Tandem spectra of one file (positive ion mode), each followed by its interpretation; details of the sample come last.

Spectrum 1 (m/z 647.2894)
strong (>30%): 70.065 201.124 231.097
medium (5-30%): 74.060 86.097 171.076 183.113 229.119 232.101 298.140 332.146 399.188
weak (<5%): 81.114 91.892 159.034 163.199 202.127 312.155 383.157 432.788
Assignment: Likely formula C26H42N6O13 ([M+H]+, ion C26H43N6O13+). Likely class: Polypeptides. Retention time: 2.0 min.
Ranked candidates for C26H42N6O13 [M+H]+: 0.12 CC(C)CC(NC(=O)C(N)CC(=O)O)C(=O)NC(CO)C(=O)NC(C(=O)N1CCCC1C(=O)NC(CC(=O)O)C(=O)O)C(C)O (in silico); 0.88 other
Peaks: 399.188 C17H27N4O7+; 383.157 C16H23N4O7+; 332.146 C13H22N3O7+; 312.155 C14H22N3O5+; 298.140 C13H20N3O5+; 231.097 C9H15N2O5+; 229.119 C10H17N2O4+; 201.124 C9H17N2O3+; 183.113 C9H15N2O2+; 171.076 C7H11N2O3+; 86.097 C5H12N+; 74.060 C3H8NO+; 70.065 C4H8N+

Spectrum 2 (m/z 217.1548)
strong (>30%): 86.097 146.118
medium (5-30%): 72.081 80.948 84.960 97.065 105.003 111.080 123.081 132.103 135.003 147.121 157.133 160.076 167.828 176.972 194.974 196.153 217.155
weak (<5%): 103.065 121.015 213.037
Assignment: Likely formula C10H20N2O3 ([M+H]+, ion C10H21N2O3+). Likely class: Carboxylic acids and derivatives. Retention time: 2.1 min.
Peaks: 217.155 precursor; 157.133 C8H17N2O+; 146.118 C7H16NO2+; 132.103 C6H14NO2+; 123.081 C8H11O+; 111.080 C7H11O+; 97.065 C6H9O+; 86.097 C5H12N+; 72.081 C4H10N+

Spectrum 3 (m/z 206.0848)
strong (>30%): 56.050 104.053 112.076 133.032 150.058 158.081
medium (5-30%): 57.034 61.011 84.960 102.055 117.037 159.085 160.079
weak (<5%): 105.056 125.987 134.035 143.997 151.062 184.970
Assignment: Level 2: C8H15NO3S | [M+H]+ | CCC(=O)NC(CCSC)C(=O)O. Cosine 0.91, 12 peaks. Retention time: 2.1 min.
Peaks: 160.079 C7H14NOS+; 158.081 C7H12NO3+; 150.058 C5H12NO2S+ from *NC(CCSC)C(=O)O; 133.032 C5H9O2S+ from *C(CCSC)C(=O)O; 112.076 C6H10NO+; 104.053 C4H10NS+; 102.055 C4H8NO2+; 61.011 C2H5S+; 57.034 C3H5O+; 56.050 C3H6N+

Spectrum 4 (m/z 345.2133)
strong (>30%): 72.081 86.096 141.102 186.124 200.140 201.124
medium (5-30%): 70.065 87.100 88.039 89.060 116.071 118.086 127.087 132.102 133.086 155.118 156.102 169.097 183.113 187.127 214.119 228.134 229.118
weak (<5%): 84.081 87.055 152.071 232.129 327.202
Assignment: Likely formula C15H28N4O5 ([M+H]+, ion C15H29N4O5+). Retention time: 2.1 min.
Peaks: 327.202 C15H27N4O4+; 232.129 C9H18N3O4+; 229.118 C10H17N2O4+; 228.134 C10H18N3O3+; 214.119 C9H16N3O3+; 201.124 C9H17N2O3+; 200.140 C9H18N3O2+; 186.124 C8H16N3O2+; 183.113 C9H15N2O2+; 169.097 C8H13N2O2+; 156.102 C8H14NO2+; 155.118 C8H15N2O+; 152.071 C8H10NO2+; 141.102 C7H13N2O+; 133.086 C6H13O3+; 132.102 C6H14NO2+; 127.087 C6H11N2O+; 118.086 C5H12NO2+; 116.071 C5H10NO2+; 89.060 C4H9O2+; 88.039 C3H6NO2+; 87.055 C3H7N2O+; 86.096 C5H12N+; 84.081 C5H10N+; 72.081 C4H10N+; 70.065 C4H8N+

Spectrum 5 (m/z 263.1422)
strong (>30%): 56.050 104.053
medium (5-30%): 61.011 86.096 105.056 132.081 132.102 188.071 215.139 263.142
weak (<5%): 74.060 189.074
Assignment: Likely formula C11H22N2O3S ([M+H]+, ion C11H23N2O3S+). Likely class: Carboxylic acids and derivatives. Retention time: 1.9 min.
Ranked candidates for C11H22N2O3S [M+H]+: 0.30 methionylisoleucine, CCC(C)C(NC(=O)C(N)CCSC)C(=O)O; 0.17 Met-Leu, CSCCC(N)C(=O)NC(CC(C)C)C(=O)O; 0.53 other
Peaks: 263.142 precursor; 215.139 C10H19N2O3+; 132.102 C6H14NO2+; 132.081 C9H10N+; 104.053 C4H10NS+; 86.096 C5H12N+; 74.060 C3H8NO+; 61.011 C2H5S+; 56.050 C3H6N+

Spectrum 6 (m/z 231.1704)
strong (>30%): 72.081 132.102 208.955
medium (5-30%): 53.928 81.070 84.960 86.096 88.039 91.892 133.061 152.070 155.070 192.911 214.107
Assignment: Likely formula C11H22N2O3 ([M+H]+, ion C11H23N2O3+). Likely class: Carboxylic acids and derivatives. Retention time: 2.1 min.
Peaks: 133.061 C4H9N2O3+; 132.102 C6H14NO2+; 88.039 C3H6NO2+; 86.096 C5H12N+; 81.070 C6H9+; 72.081 C4H10N+

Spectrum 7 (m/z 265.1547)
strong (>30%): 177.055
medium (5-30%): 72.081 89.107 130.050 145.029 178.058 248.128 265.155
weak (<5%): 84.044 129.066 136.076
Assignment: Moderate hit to Feruloylputrescine, COc1cc(C=CC(=O)NCCCCN)ccc1O; C14H20N2O3 as [M+H]+. The formula is firmer than the structure. Class: Phenylpropanoids and polyketides / Cinnamic acids and derivatives. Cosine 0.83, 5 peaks. Retention time: 2.0 min.
Peaks: 265.155 precursor; 248.128 C14H18NO3+; 177.055 C10H9O3+; 145.029 C9H5O2+; 89.107 C4H13N2+; 72.081 C4H10N+

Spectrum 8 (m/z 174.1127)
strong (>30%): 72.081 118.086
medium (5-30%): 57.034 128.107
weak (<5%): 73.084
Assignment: Likely formula C8H15NO3 ([M+H]+, ion C8H16NO3+). Likely class: Carboxylic acids and derivatives. Retention time: 2.0 min.
Peaks: 128.107 C7H14NO+; 118.086 C5H12NO2+; 72.081 C4H10N+; 57.034 C3H5O+

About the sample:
Organism or sample type: Homo sapiens
Mass spectrometer: Q Exactive
Study design: The design supports comparisons over treatment time and between disease groups.
Preparation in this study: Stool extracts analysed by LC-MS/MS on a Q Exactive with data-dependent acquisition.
Material: feces
Clinical group: Crohn's disease
Time: week 1
Title: Untargeted Metabolomics Samples UCSD
